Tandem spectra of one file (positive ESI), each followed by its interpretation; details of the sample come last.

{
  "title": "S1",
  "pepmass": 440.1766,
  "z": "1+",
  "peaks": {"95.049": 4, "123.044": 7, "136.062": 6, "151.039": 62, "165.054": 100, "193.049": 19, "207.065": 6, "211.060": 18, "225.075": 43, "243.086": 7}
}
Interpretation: C17H30NO12+; most likely C17H26O12 as [M+NH4]+. No structure assigned. Class: Prenol lipids. Eluted at 1.9 min.
Annotated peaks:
- 95.049 = C6H7O+
- 123.044 = C7H7O2+
- 151.039 = C8H7O3+
- 165.054 = C9H9O3+
- 193.049 = C10H9O4+
- 207.065 = C11H11O4+
- 211.060 = C10H11O5+
- 225.075 = C11H13O5+
- 243.086 = C11H15O6+
Ranked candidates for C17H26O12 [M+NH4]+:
- Lamiide, COC(=O)C1=COC(OC2OC(CO)C(O)C(O)C2O)C2C1(O)CC(O)C2(C)O: 14%
- COC(=O)C1=COC(OC2OC(CO)C(O)C(O)C2O)C(C(C)O)C1CC(=O)O (in silico): 7%
- something else: 79%

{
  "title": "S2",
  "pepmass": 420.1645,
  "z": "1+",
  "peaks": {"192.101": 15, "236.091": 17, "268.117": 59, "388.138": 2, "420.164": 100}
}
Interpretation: Best ion formula, uncertain: C21H26NO8+. Eluted at 2.1 min.
Annotated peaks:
- 192.101 = C11H14NO2+
- 236.091 = C12H14NO4+
- 268.117 = C13H18NO5+
- 420.164 = C21H26NO8+ precursor

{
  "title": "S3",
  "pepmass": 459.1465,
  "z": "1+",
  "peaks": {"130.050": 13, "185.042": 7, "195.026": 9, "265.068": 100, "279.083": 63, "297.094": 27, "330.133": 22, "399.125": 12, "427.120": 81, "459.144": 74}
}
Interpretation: C18H28NaO12+; most likely C18H28O12 as [M+Na]+. No structure assigned. Class: Prenol lipids. Eluted at 2.1 min.
Annotated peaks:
- 185.042 = C6H10NaO5+
- 195.026 = C7H8NaO5+
- 265.068 = C11H14NaO6+
- 279.083 = C12H16NaO6+
- 297.094 = C12H18NaO7+
- 399.125 = C16H24NaO10+ loss of C2H4O2
- 427.120 = C17H24NaO11+ loss of CH4O
- 459.144 = C18H28NaO12+ precursor

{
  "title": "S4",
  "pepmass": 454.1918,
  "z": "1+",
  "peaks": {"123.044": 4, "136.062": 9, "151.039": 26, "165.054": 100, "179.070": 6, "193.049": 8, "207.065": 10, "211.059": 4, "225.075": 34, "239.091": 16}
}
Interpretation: C18H32NO12+; most likely C18H28O12 as [M+NH4]+. No structure assigned. Class: Prenol lipids. Eluted at 2.1 min.
Annotated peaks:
- 123.044 = C7H7O2+
- 151.039 = C8H7O3+
- 165.054 = C9H9O3+
- 179.070 = C10H11O3+
- 193.049 = C10H9O4+
- 207.065 = C11H11O4+
- 211.059 = C10H11O5+
- 225.075 = C11H13O5+
- 239.091 = C12H15O5+
Ranked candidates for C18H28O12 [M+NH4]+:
- Alpigenoside, COC(=O)CC1C(C(=O)OC)=COC(OC2OC(CO)C(O)C(O)C2O)C1C(C)O: 15%
- COC1OC(OC2OC(CO)C(O)C(O)C2O)C2C(=C1OC(C)=O)CC(O)C2(C)O: 7%
- something else: 78%

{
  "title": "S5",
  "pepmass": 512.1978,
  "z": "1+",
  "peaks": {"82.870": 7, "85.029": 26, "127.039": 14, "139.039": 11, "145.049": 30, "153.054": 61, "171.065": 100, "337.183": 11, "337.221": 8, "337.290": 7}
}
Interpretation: C20H34NO14+; most likely C20H30O14 as [M+NH4]+. No structure assigned. Eluted at 2.3 min.
Annotated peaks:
- 85.029 = C4H5O2+
- 127.039 = C6H7O3+
- 139.039 = C7H7O3+
- 145.049 = C6H9O4+
- 153.054 = C8H9O3+
- 171.065 = C8H11O4+

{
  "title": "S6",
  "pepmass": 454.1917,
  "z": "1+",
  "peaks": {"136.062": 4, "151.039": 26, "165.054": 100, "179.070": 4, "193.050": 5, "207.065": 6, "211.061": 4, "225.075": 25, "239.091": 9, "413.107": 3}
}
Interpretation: C18H32NO12+; most likely C18H28O12 as [M+NH4]+. No structure assigned. Class: Prenol lipids. Eluted at 2.5 min.
Annotated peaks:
- 151.039 = C8H7O3+
- 165.054 = C9H9O3+
- 193.050 = C10H9O4+
- 207.065 = C11H11O4+
- 211.061 = C10H11O5+
- 225.075 = C11H13O5+
- 239.091 = C12H15O5+
Ranked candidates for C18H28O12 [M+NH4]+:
- Alpigenoside, COC(=O)CC1C(C(=O)OC)=COC(OC2OC(CO)C(O)C(O)C2O)C1C(C)O: 15%
- COC1OC(OC2OC(CO)C(O)C(O)C2O)C2C(=C1OC(C)=O)CC(O)C2(C)O: 7%
- something else: 78%

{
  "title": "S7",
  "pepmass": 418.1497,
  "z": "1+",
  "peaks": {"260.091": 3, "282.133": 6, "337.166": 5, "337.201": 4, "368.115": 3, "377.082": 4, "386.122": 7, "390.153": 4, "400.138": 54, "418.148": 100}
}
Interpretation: Best ion formula, uncertain: C21H24NO8+. Eluted at 3.4 min.
Annotated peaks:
- 260.091 = C14H14NO4+
- 282.133 = C14H20NO5+
- 386.122 = C20H20NO7+ loss of CH4O
- 390.153 = C20H24NO7+ loss of CO
- 400.138 = C21H22NO7+ loss of H2O
- 418.148 = C21H24NO8+ precursor

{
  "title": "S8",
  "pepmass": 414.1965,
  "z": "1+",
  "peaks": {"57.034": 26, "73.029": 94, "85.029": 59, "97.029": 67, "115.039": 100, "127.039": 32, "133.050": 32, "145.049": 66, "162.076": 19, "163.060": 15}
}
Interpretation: C16H32NO11+; most likely C16H28O11 as [M+NH4]+. No structure assigned. Class: Fatty Acyls. Eluted at 3.7 min.
Annotated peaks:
- 57.034 = C3H5O+
- 73.029 = C3H5O2+
- 85.029 = C4H5O2+
- 97.029 = C5H5O2+
- 115.039 = C5H7O3+
- 127.039 = C6H7O3+
- 133.050 = C5H9O4+
- 145.049 = C6H9O4+
- 162.076 = C6H12NO4+
- 163.060 = C6H11O5+
Ranked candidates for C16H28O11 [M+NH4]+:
- CC(C)CC(=O)OC1OC(COC2OCC(O)C(O)C2O)C(O)C(O)C1O (in silico): 13%
- CCC(C)C(=O)OC1OC(COC2OCC(O)C(O)C2O)C(O)C(O)C1O: 6%
- something else: 81%

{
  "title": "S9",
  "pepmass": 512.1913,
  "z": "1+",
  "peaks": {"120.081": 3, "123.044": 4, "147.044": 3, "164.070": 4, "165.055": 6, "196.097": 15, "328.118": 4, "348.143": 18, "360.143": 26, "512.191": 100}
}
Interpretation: Best ion formula, uncertain: C27H30NO9+. Eluted at 3.9 min.
Annotated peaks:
- 120.081 = C8H10N+
- 123.044 = C7H7O2+
- 147.044 = C9H7O2+
- 164.070 = C9H10NO2+
- 165.055 = C9H9O3+
- 196.097 = C10H14NO3+
- 328.118 = C18H18NO5+
- 348.143 = C18H22NO6+
- 360.143 = C19H22NO6+
- 512.191 = C27H30NO9+ precursor

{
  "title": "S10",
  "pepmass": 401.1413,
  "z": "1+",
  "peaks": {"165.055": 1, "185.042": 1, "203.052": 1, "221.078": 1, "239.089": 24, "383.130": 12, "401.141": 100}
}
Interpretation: C16H26NaO10+; most likely C16H26O10 as [M+Na]+. No structure assigned. Eluted at 3.9 min.
Annotated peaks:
- 185.042 = C6H10NaO5+
- 203.052 = C6H12NaO6+
- 221.078 = C10H14NaO4+
- 239.089 = C10H16NaO5+
- 383.130 = C16H24NaO9+ loss of H2O
- 401.141 = C16H26NaO10+ precursor

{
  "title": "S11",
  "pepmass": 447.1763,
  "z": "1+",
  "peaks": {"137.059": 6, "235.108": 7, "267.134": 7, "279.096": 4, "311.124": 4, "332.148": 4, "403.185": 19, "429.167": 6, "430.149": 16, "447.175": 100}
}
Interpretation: Ion formula C22H27N2O8+; adduct and structure open. Eluted at 4.0 min.
Annotated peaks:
- 137.059 = C8H9O2+
- 235.108 = C12H15N2O3+
- 267.134 = C13H19N2O4+
- 279.096 = C13H15N2O5+
- 311.124 = C14H19N2O6+
- 332.148 = C18H22NO5+
- 403.185 = C21H27N2O6+ loss of CO2
- 430.149 = C22H24NO8+ loss of NH3
- 447.175 = C22H27N2O8+ precursor

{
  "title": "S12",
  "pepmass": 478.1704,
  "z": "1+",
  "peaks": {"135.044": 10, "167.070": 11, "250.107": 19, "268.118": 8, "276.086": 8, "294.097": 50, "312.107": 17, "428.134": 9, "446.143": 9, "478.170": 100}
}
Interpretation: Level 4: C23H28NO10+. Eluted at 4.1 min.
Annotated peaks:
- 135.044 = C8H7O2+
- 167.070 = C9H11O3+
- 250.107 = C13H16NO4+
- 268.118 = C13H18NO5+
- 276.086 = C14H14NO5+
- 294.097 = C14H16NO6+
- 312.107 = C14H18NO7+
- 428.134 = C22H22NO8+ loss of CH6O2
- 446.143 = C22H24NO9+ loss of CH4O
- 478.170 = C23H28NO10+ precursor

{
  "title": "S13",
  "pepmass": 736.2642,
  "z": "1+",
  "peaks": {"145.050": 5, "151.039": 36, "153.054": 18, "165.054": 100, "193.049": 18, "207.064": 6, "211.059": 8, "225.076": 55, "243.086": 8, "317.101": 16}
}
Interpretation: C31H46NO19+; most likely C31H42O19 as [M+NH4]+. No structure assigned. Eluted at 4.1 min.
Annotated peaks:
- 145.050 = C6H9O4+
- 151.039 = C8H7O3+
- 153.054 = C8H9O3+
- 165.054 = C9H9O3+
- 193.049 = C10H9O4+
- 207.064 = C11H11O4+
- 211.059 = C10H11O5+
- 225.076 = C11H13O5+
- 243.086 = C11H15O6+
- 317.101 = C17H17O6+

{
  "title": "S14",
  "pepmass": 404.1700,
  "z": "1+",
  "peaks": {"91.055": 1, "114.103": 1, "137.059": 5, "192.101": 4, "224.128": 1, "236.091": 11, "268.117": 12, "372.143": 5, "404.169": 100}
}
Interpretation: Ion formula C21H26NO7+; adduct and structure open. Eluted at 4.2 min.
Annotated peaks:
- 91.055 = C7H7+
- 137.059 = C8H9O2+
- 192.101 = C11H14NO2+
- 224.128 = C12H18NO3+
- 236.091 = C12H14NO4+
- 268.117 = C13H18NO5+
- 372.143 = C20H22NO6+ loss of CH4O
- 404.169 = C21H26NO7+ precursor

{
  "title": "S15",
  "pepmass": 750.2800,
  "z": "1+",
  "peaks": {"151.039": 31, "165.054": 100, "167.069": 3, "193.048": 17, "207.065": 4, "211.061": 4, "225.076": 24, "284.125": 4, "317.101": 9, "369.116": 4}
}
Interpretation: C32H48NO19+; most likely C32H44O19 as [M+NH4]+. No structure assigned. Class: Prenol lipids. Eluted at 4.2 min.
Annotated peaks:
- 151.039 = C8H7O3+
- 165.054 = C9H9O3+
- 193.048 = C10H9O4+
- 207.065 = C11H11O4+
- 211.061 = C10H11O5+
- 225.076 = C11H13O5+
- 317.101 = C17H17O6+
- 369.116 = C17H21O9+

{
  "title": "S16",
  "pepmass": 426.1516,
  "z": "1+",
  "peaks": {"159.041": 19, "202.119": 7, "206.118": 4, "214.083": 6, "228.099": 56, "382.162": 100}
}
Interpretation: Ion formula C21H25NNaO7+; adduct and structure open. This ion alone may not settle the call. Eluted at 4.2 min.
Annotated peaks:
- 159.041 = C8H8NaO2+
- 202.119 = C11H17NNaO+
- 206.118 = C12H16NO2+
- 214.083 = C11H13NNaO2+
- 228.099 = C12H15NNaO2+
- 382.162 = C20H25NNaO5+ loss of CO2

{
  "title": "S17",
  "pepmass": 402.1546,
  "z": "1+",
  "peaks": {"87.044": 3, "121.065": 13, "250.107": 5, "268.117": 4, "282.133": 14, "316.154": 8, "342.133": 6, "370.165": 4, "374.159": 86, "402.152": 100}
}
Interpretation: Best ion formula, uncertain: C21H24NO7+. Eluted at 4.2 min.
Annotated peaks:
- 121.065 = C8H9O+
- 250.107 = C13H16NO4+
- 268.117 = C13H18NO5+
- 282.133 = C14H20NO5+
- 316.154 = C18H22NO4+ loss of C3H2O3
- 342.133 = C19H20NO5+ loss of C2H4O2
- 374.159 = C20H24NO6+ loss of CO
- 402.152 = C21H24NO7+ precursor

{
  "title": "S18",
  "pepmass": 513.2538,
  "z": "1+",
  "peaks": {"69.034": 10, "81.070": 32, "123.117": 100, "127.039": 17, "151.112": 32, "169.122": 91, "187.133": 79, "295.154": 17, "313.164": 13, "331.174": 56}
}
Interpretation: C22H41O13+; most likely C22H40O13 as [M+H]+. No structure assigned. Eluted at 4.3 min.
Annotated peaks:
- 69.034 = C4H5O+
- 81.070 = C6H9+
- 123.117 = C9H15+
- 127.039 = C6H7O3+
- 151.112 = C10H15O+
- 169.122 = C10H17O2+
- 187.133 = C10H19O3+
- 331.174 = C16H27O7+

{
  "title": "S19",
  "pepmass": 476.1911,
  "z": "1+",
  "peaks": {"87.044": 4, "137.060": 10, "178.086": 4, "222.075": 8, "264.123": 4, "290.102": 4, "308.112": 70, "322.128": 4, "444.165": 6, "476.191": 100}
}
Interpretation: Best ion formula, uncertain: C24H30NO9+. This ion alone may not settle the call. Eluted at 4.3 min.
Annotated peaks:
- 87.044 = C4H7O2+
- 137.060 = C8H9O2+
- 178.086 = C10H12NO2+
- 222.075 = C11H12NO4+
- 264.123 = C14H18NO4+
- 290.102 = C15H16NO5+
- 308.112 = C15H18NO6+
- 322.128 = C16H20NO6+
- 444.165 = C23H26NO8+ loss of CH4O
- 476.191 = C24H30NO9+ precursor

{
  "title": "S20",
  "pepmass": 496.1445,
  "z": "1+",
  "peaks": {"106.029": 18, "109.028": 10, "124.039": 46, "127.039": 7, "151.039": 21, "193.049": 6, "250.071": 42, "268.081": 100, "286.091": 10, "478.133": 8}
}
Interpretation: Ion formula C22H26NO12+; adduct and structure open. Class: Prenol lipids. Eluted at 4.3 min.
Annotated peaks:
- 106.029 = C6H4NO+
- 109.028 = C6H5O2+
- 124.039 = C6H6NO2+
- 127.039 = C6H7O3+
- 151.039 = C8H7O3+
- 193.049 = C10H9O4+
- 250.071 = C12H12NO5+
- 268.081 = C12H14NO6+
- 286.091 = C12H16NO7+
- 478.133 = C22H24NO11+ loss of H2O

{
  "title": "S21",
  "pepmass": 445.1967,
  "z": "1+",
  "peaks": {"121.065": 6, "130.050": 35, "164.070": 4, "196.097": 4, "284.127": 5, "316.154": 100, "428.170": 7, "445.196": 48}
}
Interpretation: Ion formula C23H29N2O7+; adduct and structure open. Class: Carboxylic acids and derivatives. Eluted at 4.3 min.
Annotated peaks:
- 121.065 = C8H9O+
- 130.050 = C5H8NO3+
- 164.070 = C9H10NO2+
- 284.127 = C17H18NO3+
- 316.154 = C18H22NO4+
- 428.170 = C23H26NO7+ loss of NH3
- 445.196 = C23H29N2O7+ precursor

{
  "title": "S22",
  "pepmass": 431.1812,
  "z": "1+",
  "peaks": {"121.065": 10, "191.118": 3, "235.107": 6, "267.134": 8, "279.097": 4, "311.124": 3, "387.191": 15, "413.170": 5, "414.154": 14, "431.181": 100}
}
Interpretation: C22H27N2O7+; most likely C22H26N2O7 as [M+H]+. No structure assigned. Eluted at 4.3 min.
Annotated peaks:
- 121.065 = C8H9O+
- 191.118 = C11H15N2O+
- 235.107 = C12H15N2O3+
- 267.134 = C13H19N2O4+
- 279.097 = C13H15N2O5+
- 311.124 = C14H19N2O6+
- 387.191 = C21H27N2O5+ loss of CO2
- 413.170 = C22H25N2O6+ loss of H2O
- 414.154 = C22H24NO7+ loss of NH3
- 431.181 = C22H27N2O7+ precursor

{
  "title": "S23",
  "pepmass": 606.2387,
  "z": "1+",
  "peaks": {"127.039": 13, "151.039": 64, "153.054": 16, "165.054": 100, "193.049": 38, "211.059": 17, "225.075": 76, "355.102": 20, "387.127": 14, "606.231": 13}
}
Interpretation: C26H40NO15+; most likely C26H36O15 as [M+NH4]+. No structure assigned. Eluted at 4.4 min.
Annotated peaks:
- 127.039 = C6H7O3+
- 151.039 = C8H7O3+
- 153.054 = C8H9O3+
- 165.054 = C9H9O3+
- 193.049 = C10H9O4+
- 211.059 = C10H11O5+
- 225.075 = C11H13O5+
- 355.102 = C16H19O9+
- 387.127 = C17H23O10+

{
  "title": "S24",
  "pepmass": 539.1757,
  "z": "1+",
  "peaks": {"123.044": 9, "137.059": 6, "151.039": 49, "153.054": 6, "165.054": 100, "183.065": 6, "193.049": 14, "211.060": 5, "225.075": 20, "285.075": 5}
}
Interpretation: Ion formula C25H31O13+; adduct and structure open. Class: Prenol lipids. Eluted at 4.4 min.
Annotated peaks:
- 123.044 = C7H7O2+
- 137.059 = C8H9O2+
- 151.039 = C8H7O3+
- 153.054 = C8H9O3+
- 165.054 = C9H9O3+
- 183.065 = C9H11O4+
- 193.049 = C10H9O4+
- 211.060 = C10H11O5+
- 225.075 = C11H13O5+
- 285.075 = C16H13O5+

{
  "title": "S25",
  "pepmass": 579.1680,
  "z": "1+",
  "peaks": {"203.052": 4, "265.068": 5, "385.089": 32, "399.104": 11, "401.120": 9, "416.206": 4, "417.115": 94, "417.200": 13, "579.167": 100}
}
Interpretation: C25H32NaO14+; most likely C25H32O14 as [M+Na]+. No structure assigned. Class: Prenol lipids. Eluted at 4.4 min.
Annotated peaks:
- 203.052 = C6H12NaO6+
- 265.068 = C11H14NaO6+
- 385.089 = C18H18NaO8+
- 399.104 = C19H20NaO8+
- 401.120 = C19H22NaO8+
- 417.115 = C19H22NaO9+
- 579.167 = C25H32NaO14+ precursor
Ranked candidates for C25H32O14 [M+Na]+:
- CC=C1C(OC2OC(CO)C(O)C(O)C2O)OC=C(C(=O)OC)C1CC(=O)OCC(O)c1ccc(O)c(O)c1: 9%
- 10-Hydroxyoleuropein, COC(=O)C1=COC(OC2OC(CO)C(O)C(O)C2O)C(=CCO)C1CC(=O)OCCc1ccc(O)c(O)c1: 9%
- something else: 82%

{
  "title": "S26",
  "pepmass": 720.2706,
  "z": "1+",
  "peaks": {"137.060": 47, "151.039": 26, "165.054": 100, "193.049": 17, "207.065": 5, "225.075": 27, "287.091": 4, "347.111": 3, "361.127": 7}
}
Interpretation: Tentative: Neonuezhenide (C31H42O18, [M+NH4]+), CC=C1C(OC2OC(CO)C(O)C(O)C2O)OC=C(C(=O)OC)C1CC(=O)OCC1OC(OCCc2ccc(O)c(O)c2)C(O)C(O)C1O, or a close isomer. Compound class: Lipids and lipid-like molecules > Saccharolipids. Eluted at 4.5 min.
Annotated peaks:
- 137.060 = C8H9O2+
- 151.039 = C8H7O3+
- 165.054 = C9H9O3+
- 193.049 = C10H9O4+
- 207.065 = C11H11O4+
- 225.075 = C11H13O5+

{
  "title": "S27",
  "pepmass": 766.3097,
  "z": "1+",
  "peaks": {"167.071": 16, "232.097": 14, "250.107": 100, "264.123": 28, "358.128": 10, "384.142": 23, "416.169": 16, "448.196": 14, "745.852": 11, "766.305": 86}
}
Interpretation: Unknown. Eluted at 4.5 min.

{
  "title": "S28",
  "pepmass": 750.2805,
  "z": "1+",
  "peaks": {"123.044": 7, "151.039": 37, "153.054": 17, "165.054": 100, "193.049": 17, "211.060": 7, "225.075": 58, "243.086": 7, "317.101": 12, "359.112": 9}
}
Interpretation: C32H48NO19+; most likely C32H44O19 as [M+NH4]+. No structure assigned. Class: Prenol lipids. Eluted at 4.6 min.
Annotated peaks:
- 123.044 = C7H7O2+
- 151.039 = C8H7O3+
- 153.054 = C8H9O3+
- 165.054 = C9H9O3+
- 193.049 = C10H9O4+
- 211.060 = C10H11O5+
- 225.075 = C11H13O5+
- 243.086 = C11H15O6+
- 317.101 = C17H17O6+
- 359.112 = C19H19O7+

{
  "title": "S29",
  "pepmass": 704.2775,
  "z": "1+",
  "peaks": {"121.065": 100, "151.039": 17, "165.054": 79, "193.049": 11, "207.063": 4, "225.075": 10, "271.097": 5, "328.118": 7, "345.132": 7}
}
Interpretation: Nuezhenide, CC=C1C(OC2OC(CO)C(O)C(O)C2O)OC=C(C(=O)OC)C1CC(=O)OCC1OC(OCCc2ccc(O)cc2)C(O)C(O)C1O or a close isomer (C31H42O17, [M+NH4]+). Class: Saccharolipids. Eluted at 4.6 min.
Annotated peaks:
- 121.065 = C8H9O+
- 151.039 = C8H7O3+
- 165.054 = C9H9O3+
- 193.049 = C10H9O4+
- 225.075 = C11H13O5+
- 271.097 = C16H15O4+
- 328.118 = C18H18NO5+
- 345.132 = C19H21O6+
Ranked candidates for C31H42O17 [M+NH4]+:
- Nuezhenide, CC=C1C(OC2OC(CO)C(O)C(O)C2O)OC=C(C(=O)OC)C1CC(=O)OCC1OC(OCCc2ccc(O)cc2)C(O)C(O)C1O: 21%
- Excelsioside O-glucopyranoside, CC=C1C(OC2OC(CO)C(O)C(O)C2O)OC=C(C(=O)OC)C1CC(=O)Oc1ccc(CCOC2OC(CO)C(O)C(O)C2O)cc1: 19%
- C=CC1C(OC2OC(COC3OC(CO)C(O)C(O)C3O)C(O)C(O)C2O)OC=C(C(=O)OC)C1CC(=O)OCCc1ccc(O)cc1: 4%
- something else: 56%

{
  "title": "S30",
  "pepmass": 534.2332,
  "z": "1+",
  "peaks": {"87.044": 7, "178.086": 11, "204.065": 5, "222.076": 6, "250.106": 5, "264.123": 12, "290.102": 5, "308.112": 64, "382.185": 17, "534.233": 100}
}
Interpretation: Level 4: C27H36NO10+. Eluted at 4.6 min.
Annotated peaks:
- 87.044 = C4H7O2+
- 178.086 = C10H12NO2+
- 204.065 = C11H10NO3+
- 222.076 = C11H12NO4+
- 250.106 = C13H16NO4+
- 264.123 = C14H18NO4+
- 290.102 = C15H16NO5+
- 308.112 = C15H18NO6+
- 382.185 = C19H28NO7+
- 534.233 = C27H36NO10+ precursor

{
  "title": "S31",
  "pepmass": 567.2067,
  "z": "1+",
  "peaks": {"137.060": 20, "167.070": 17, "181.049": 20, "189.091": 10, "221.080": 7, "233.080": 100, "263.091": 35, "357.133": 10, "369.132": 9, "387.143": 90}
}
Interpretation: Ion formula C27H35O13+; adduct and structure open. Class: Lignan glycosides. Eluted at 4.6 min.
Annotated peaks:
- 137.060 = C8H9O2+
- 167.070 = C9H11O3+
- 181.049 = C9H9O4+
- 189.091 = C12H13O2+
- 221.080 = C12H13O4+
- 233.080 = C13H13O4+
- 263.091 = C14H15O5+
- 357.133 = C20H21O6+
- 369.132 = C21H21O6+
- 387.143 = C21H23O7+

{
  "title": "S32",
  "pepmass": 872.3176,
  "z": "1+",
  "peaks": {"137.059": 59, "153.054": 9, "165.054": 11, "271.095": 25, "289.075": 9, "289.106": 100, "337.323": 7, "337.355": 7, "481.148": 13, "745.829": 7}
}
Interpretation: Unknown. Eluted at 4.7 min.

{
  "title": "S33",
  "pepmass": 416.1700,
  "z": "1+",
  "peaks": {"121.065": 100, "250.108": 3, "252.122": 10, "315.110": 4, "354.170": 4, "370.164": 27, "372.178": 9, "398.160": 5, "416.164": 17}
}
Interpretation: Best ion formula, uncertain: C22H26NO7+. Class: Carboxylic acids and derivatives. Eluted at 4.7 min.
Annotated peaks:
- 121.065 = C8H9O+
- 252.122 = C13H18NO4+
- 354.170 = C21H24NO4+ loss of CH2O3
- 370.164 = C21H24NO5+ loss of CH2O2
- 398.160 = C22H24NO6+ loss of H2O

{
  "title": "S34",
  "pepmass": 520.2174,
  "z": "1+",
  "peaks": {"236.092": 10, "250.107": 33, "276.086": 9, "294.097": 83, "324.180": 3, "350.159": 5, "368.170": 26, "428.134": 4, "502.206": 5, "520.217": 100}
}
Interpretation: Best ion formula, uncertain: C26H34NO10+. Eluted at 4.7 min.
Annotated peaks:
- 236.092 = C12H14NO4+
- 250.107 = C13H16NO4+
- 276.086 = C14H14NO5+
- 294.097 = C14H16NO6+
- 350.159 = C18H24NO6+
- 368.170 = C18H26NO7+
- 502.206 = C26H32NO9+ loss of H2O
- 520.217 = C26H34NO10+ precursor

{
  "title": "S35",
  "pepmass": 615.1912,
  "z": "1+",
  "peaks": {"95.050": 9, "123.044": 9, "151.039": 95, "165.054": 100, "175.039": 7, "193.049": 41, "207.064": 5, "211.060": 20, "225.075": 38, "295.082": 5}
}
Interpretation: C27H35O16+; most likely C27H34O16 as [M+H]+. No structure assigned. Eluted at 4.7 min.
Annotated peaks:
- 95.050 = C6H7O+
- 123.044 = C7H7O2+
- 151.039 = C8H7O3+
- 165.054 = C9H9O3+
- 175.039 = C10H7O3+
- 193.049 = C10H9O4+
- 207.064 = C11H11O4+
- 211.060 = C10H11O5+
- 225.075 = C11H13O5+
- 295.082 = C14H15O7+

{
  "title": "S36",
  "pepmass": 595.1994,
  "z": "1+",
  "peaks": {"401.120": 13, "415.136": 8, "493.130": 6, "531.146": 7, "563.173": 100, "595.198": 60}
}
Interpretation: C26H36NaO14+; most likely C26H36O14 as [M+Na]+. No structure assigned. Eluted at 4.8 min.
Annotated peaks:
- 401.120 = C19H22NaO8+
- 415.136 = C20H24NaO8+
- 493.130 = C21H26NaO12+
- 563.173 = C25H32NaO13+ loss of CH4O
- 595.198 = C26H36NaO14+ precursor

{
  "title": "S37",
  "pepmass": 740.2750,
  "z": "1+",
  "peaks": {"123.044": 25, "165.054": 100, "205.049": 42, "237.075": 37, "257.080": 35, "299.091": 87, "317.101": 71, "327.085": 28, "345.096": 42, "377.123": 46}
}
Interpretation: C34H46NO17+; most likely C34H42O17 as [M+NH4]+. No structure assigned. Eluted at 4.8 min.
Annotated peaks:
- 123.044 = C7H7O2+
- 165.054 = C9H9O3+
- 205.049 = C11H9O4+
- 237.075 = C12H13O5+
- 257.080 = C15H13O4+
- 299.091 = C17H15O5+
- 317.101 = C17H17O6+
- 327.085 = C18H15O6+
- 345.096 = C18H17O7+
- 377.123 = C19H21O8+
Ranked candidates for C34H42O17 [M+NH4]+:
- CC=C1C(OC2OC(CO)C(O)C(O)C2O)OC=C(C(=O)OC)C1CC(=O)OCC(OCC(OC)c1ccc(O)c(O)c1)c1ccc(O)c(O)c1 (in silico): 12%
- CC=C1C(OC2OC(CO)C(O)C(O)C2O)OC=C(C(=O)OCCc2ccc(O)c(O)c2)C1CC(=O)OCC(OCCO)c1ccc(O)c(O)c1 (in silico): 3%
- something else: 85%

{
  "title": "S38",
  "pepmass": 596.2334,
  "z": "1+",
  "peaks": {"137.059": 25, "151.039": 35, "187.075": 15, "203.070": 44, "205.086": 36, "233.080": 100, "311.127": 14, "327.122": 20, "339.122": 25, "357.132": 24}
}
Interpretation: 8-Hydroxypinoresinol-acetat, C28H34O13, [M+NH4]+, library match (level 2). SMILES COc1cc(C2OCC3(OC(C)=O)C(c4ccc(OC5OC(CO)C(O)C(O)C5O)c(OC)c4)OCC23)ccc1O Regioisomers cannot be ruled out by MS2. Compound class: Lignans, neolignans and related compounds > Lignan glycosides. Eluted at 4.8 min.
Annotated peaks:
- 137.059 = C8H9O2+
- 151.039 = C8H7O3+
- 187.075 = C12H11O2+
- 203.070 = C12H11O3+
- 205.086 = C12H13O3+
- 233.080 = C13H13O4+
- 311.127 = C19H19O4+
- 327.122 = C19H19O5+
- 339.122 = C20H19O5+
- 357.132 = C20H21O6+

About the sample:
Organism: Olea europaea
Acquired on: Orbitrap Fusion
Material: stem
Setting: botanical garden, adult live plants
Data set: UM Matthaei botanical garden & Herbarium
